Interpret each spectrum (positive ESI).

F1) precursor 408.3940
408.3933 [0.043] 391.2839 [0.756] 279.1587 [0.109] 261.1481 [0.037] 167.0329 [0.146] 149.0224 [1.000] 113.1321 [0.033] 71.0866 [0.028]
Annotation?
Unknown. Retention 4.8 min.

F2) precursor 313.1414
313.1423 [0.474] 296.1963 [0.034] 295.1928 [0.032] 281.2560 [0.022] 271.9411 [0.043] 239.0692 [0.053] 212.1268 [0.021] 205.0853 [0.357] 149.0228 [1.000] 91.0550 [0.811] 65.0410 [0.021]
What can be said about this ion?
[M+H]+ of C19H20O4: Benzyl butyl phthalate, CCCCOC(=O)c1ccccc1C(=O)OCc1ccccc1, or an isomer much like it. Likely class: Benzene and substituted derivatives. (p = 0.94). Retention 5.0 min.
Peak assignments: 313.1423 C19H21O4+ precursor; 239.0692 C15H11O3+; 205.0853 C12H13O3+; 149.0228 C8H5O3+; 91.0550 C7H7+
Structure candidates for C19H20O4 [M+H]+, most likely first: Benzyl butyl phthalate, CCCCOC(=O)c1ccccc1C(=O)OCc1ccccc1, p=0.45; something else, p=0.55

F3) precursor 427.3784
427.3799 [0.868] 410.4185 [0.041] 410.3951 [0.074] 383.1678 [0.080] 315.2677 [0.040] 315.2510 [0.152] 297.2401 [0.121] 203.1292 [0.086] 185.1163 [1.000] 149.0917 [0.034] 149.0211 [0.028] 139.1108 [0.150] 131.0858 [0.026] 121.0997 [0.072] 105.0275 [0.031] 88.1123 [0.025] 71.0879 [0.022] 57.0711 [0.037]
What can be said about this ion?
Likely formula C26H50O4 ([M+H]+, ion C26H51O4+). Likely class: Fatty Acyls. (p = 0.98). Retention 5.5 min.
Peak assignments: 427.3799 C26H51O4+ precursor; 315.2510 C18H35O4+; 297.2401 C18H33O3+; 185.1163 C10H17O3+; 139.1108 C9H15O+; 121.0997 C9H13+
Structure candidates for C26H50O4 [M+H]+, most likely first: Dioctyl sebacate, CCCCCCCCOC(=O)CCCCCCCCC(=O)OCCCCCCCC, p=0.30; bis (2ethylhexyl) sebacate, CCCCC(CC)COC(=O)CCCCCCCCC(=O)OCC(CC)CCCC, p=0.14; bis(6-methylheptyl) decanedioate, CC(C)CCCCCOC(=O)CCCCCCCCC(=O)OCCCCCC(C)C, p=0.04; something else, p=0.52

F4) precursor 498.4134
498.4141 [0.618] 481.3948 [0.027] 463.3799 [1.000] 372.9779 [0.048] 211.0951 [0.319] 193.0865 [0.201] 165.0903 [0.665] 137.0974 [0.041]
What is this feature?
Likely formula C29H52O5 ([M+NH4]+, ion C29H56NO5+). (p = 0.98). Retention 5.5 min.
Peak assignments: 498.4141 C29H56NO5+ precursor; 463.3799 C29H51O4+; 211.0951 C11H15O4+; 193.0865 C11H13O3+; 165.0903 C10H13O2+

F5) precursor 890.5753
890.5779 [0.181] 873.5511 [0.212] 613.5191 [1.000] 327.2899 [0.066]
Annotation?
Likely formula C46H81O13P ([M+NH4]+, ion C46H85NO13P+). Likely class: Glycerophospholipids. (p = 0.99). Retention 5.6 min.
Peak assignments: 890.5779 C46H85NO13P+ precursor; 873.5511 C46H82O13P+; 613.5191 C40H69O4+; 327.2899 C20H39O3+

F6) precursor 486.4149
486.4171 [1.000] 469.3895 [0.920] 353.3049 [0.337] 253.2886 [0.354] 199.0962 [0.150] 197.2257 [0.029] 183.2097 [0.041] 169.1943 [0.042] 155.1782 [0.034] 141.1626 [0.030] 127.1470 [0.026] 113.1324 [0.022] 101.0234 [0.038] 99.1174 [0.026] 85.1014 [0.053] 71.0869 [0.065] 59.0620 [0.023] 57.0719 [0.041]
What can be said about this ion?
Likely formula C28H52O5 ([M+NH4]+, ion C28H56NO5+). (p = 0.97). Retention 5.8 min.
Peak assignments: 486.4171 C28H56NO5+ precursor; 469.3895 C28H53O5+; 353.3049 C22H41O3+; 253.2886 C18H37+; 199.0962 C10H15O4+; 183.2097 C13H27+; 169.1943 C12H25+; 101.0234 C4H5O3+; 85.1014 C6H13+

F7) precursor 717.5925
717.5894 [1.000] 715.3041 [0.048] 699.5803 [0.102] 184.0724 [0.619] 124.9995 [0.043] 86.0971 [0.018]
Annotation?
SM 35:1;O2, C40H81N2O6P, [M+H]+; sphingomyelin by its class-specific fragments. Only the total of carbons and double bonds is known. Retention 6.1 min.
Peak assignments: 717.5894 C40H82N2O6P+ precursor; 699.5803 C40H80N2O5P+; 184.0724 C5H15NO4P+; 124.9995 C2H6O4P+

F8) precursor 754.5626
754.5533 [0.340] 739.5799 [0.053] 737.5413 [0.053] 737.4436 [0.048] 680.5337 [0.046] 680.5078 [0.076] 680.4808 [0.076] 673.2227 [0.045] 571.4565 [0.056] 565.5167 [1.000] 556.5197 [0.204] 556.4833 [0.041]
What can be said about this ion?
The ion is best explained as C39H81NO10P+. Retention 6.1 min.
Peak assignments: 754.5533 C39H81NO10P+ precursor; 680.4808 C35H71NO9P+; 571.4565 C33H63O7+; 565.5167 C36H69O4+; 556.4833 C33H67NO3P+

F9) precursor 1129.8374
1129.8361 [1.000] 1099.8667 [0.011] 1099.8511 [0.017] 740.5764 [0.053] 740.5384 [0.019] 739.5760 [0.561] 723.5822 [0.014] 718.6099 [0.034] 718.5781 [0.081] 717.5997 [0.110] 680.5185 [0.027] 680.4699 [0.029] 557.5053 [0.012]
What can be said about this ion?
No confident match or formula. Retention 6.2 min.

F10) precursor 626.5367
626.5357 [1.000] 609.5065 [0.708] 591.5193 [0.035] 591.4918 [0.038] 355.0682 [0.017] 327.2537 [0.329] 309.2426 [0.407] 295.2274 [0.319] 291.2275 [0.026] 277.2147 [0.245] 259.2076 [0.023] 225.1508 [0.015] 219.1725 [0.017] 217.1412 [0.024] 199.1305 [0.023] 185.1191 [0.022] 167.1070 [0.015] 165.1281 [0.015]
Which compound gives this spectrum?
Best formula C37H68O6 as [M+NH4]+; not identified further. Retention 6.3 min.
Peak assignments: 626.5357 C37H72NO6+ precursor; 609.5065 C37H69O6+; 591.4918 C37H67O5+; 327.2537 C19H35O4+; 309.2426 C19H33O3+; 295.2274 C18H31O3+; 277.2147 C18H29O2+

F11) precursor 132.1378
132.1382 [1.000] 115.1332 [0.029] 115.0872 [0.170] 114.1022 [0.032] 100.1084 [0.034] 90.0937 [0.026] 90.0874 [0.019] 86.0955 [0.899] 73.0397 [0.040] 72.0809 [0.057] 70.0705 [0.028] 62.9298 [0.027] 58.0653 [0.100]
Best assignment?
Likely formula C7H17NO ([M+H]+, ion C7H18NO+). Likely class: Organonitrogen compounds. (p = 0.92). Retention 6.8 min.
Peak assignments: 132.1382 C7H18NO+ precursor; 86.0955 C5H12N+; 72.0809 C4H10N+; 58.0653 C3H8N+

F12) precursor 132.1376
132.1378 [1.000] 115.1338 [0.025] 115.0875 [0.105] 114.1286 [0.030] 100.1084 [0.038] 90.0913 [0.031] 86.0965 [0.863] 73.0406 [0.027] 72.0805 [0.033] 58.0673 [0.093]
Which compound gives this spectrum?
Likely formula C7H17NO ([M+H]+, ion C7H18NO+). (p = 0.92). Retention 7.5 min.
Peak assignments: 132.1378 C7H18NO+ precursor; 86.0965 C5H12N+

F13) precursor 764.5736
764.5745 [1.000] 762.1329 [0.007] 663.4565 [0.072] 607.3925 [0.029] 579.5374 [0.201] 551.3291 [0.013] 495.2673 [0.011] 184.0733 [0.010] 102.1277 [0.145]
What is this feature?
Unknown. Retention 7.6 min.

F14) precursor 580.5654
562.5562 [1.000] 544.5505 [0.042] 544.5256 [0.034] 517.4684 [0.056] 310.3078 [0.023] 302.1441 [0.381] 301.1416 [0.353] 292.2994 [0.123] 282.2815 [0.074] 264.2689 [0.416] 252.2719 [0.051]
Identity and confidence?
Fragments are those of a ceramide. Mass fits Cer 18:1;O2/19:0, C37H73NO3, as [M+H]+. Retention 7.7 min.
Peak assignments: 562.5562 C37H72NO2+; 292.2994 C20H38N+; 264.2689 C18H34N+

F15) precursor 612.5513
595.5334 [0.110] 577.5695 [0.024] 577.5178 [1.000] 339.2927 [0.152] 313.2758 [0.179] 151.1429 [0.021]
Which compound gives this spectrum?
Likely formula C37H70O5 ([M+NH4]+, ion C37H74NO5+). Likely class: Glycerolipids. (p = 0.96). Retention 8.0 min.
Peak assignments: 595.5334 C37H71O5+; 577.5178 C37H69O4+

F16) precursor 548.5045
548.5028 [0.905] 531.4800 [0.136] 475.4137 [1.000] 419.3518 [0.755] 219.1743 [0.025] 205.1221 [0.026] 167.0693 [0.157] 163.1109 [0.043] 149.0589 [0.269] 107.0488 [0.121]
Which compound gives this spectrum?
The ion is C35H66NO3+. Likely class: Fatty Acyls. (p = 1.00). Retention 8.1 min.
Peak assignments: 548.5028 C35H66NO3+ precursor; 531.4800 C35H63O3+; 475.4137 C31H55O3+; 419.3518 C27H47O3+; 167.0693 C9H11O3+; 163.1109 C11H15O+; 149.0589 C9H9O2+; 107.0488 C7H7O+

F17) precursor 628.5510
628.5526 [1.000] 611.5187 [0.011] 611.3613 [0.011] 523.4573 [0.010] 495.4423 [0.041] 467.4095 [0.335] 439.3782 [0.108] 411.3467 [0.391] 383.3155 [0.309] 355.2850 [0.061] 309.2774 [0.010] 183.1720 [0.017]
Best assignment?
Lipid: TG 34:0 (C37H70O6, [M+NH4]+). Retention 8.3 min.
Peak assignments: 628.5526 C37H74NO6+ precursor; 467.4095 C29H55O4+; 439.3782 C27H51O4+; 411.3467 C25H47O4+; 383.3155 C23H43O4+; 355.2850 C21H39O4+

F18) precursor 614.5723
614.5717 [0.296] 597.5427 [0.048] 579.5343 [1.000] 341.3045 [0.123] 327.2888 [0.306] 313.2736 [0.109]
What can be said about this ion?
Fragments are those of a diacylglycerol. Mass fits DG 34:0, C37H72O5, as [M+NH4]+. Only the total of carbons and double bonds is known. Retention 8.4 min.
Peak assignments: 614.5717 C37H76NO5+ precursor; 597.5427 C37H73O5+; 579.5343 C37H71O4+; 341.3045 C21H41O3+; 327.2888 C20H39O3+; 313.2736 C19H37O3+

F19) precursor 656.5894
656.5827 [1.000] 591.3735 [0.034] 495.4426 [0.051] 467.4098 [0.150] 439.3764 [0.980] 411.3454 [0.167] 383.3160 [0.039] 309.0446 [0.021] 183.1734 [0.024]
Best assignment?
Tentative composition C39H78NO6+. Retention 8.6 min.
Peak assignments: 656.5827 C39H78NO6+ precursor; 495.4426 C31H59O4+; 467.4098 C29H55O4+; 439.3764 C27H51O4+; 411.3454 C25H47O4+

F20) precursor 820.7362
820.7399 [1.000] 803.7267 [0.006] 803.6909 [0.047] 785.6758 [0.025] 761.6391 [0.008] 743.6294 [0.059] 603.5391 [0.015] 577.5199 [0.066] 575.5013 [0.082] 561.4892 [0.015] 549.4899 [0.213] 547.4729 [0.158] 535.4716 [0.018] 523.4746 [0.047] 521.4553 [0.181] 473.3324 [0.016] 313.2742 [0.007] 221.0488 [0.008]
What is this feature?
The ion is C51H98NO6+. Likely class: Glycerolipids. (p = 0.99). Retention 10.1 min.
Peak assignments: 820.7399 C51H98NO6+ precursor; 577.5199 C37H69O4+; 575.5013 C37H67O4+; 561.4892 C36H65O4+; 549.4899 C35H65O4+; 547.4729 C35H63O4+; 535.4716 C34H63O4+; 523.4746 C33H63O4+; 521.4553 C33H61O4+

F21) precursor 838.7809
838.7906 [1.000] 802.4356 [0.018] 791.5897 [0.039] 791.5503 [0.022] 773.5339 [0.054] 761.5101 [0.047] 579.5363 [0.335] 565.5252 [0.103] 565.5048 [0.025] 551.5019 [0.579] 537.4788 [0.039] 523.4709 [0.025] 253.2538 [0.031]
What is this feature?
Likely formula C52H100O6 ([M+NH4]+, ion C52H104NO6+). Likely class: Glycerolipids. (p = 0.99). Retention 10.7 min.
Peak assignments: 838.7906 C52H104NO6+ precursor; 579.5363 C37H71O4+; 551.5019 C35H67O4+; 523.4709 C33H63O4+; 253.2538 C17H33O+

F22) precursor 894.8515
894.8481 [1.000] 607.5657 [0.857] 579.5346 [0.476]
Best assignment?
Likely formula C56H108O6 ([M+NH4]+, ion C56H112NO6+). Likely class: Glycerolipids. (p = 0.99). Retention 11.1 min.
Peak assignments: 894.8481 C56H112NO6+ precursor; 607.5657 C39H75O4+; 579.5346 C37H71O4+

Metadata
Run type: standard
Method: reversed-phase LC-MS QTOF positive mode
Material: lipid standards
Study: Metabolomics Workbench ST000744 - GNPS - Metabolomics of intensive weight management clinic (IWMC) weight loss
